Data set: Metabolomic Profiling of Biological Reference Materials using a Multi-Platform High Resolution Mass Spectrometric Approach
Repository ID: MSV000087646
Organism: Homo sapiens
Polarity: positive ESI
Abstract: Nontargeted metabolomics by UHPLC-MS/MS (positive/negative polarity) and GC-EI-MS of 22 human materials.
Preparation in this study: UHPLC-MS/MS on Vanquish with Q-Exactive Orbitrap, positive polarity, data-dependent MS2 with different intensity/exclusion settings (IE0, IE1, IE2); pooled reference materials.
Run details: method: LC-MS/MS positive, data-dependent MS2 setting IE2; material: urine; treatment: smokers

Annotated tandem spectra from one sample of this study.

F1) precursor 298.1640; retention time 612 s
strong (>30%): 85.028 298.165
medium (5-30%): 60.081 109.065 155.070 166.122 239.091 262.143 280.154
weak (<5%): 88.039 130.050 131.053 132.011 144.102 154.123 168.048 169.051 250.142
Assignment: The ion is best explained as C15H24NO5+.

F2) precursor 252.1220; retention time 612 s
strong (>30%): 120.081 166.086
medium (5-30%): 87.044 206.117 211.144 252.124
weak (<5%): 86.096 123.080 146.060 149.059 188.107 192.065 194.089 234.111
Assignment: Ion C13H18NO4+, likely [M+H]+ of C13H17NO4; structure open. Class: Carboxylic acids and derivatives. Confidence 0.98.

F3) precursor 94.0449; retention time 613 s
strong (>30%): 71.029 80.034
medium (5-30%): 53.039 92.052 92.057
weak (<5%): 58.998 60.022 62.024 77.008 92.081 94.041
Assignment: No confident match or formula.

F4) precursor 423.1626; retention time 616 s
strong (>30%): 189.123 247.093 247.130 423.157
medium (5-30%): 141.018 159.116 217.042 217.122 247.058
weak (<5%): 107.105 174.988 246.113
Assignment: No annotation.

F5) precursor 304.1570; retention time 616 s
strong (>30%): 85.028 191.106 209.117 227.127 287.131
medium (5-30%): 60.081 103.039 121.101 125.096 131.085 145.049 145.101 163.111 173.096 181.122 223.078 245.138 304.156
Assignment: Ion formula probably C14H26NO4S+. Confidence 0.53.
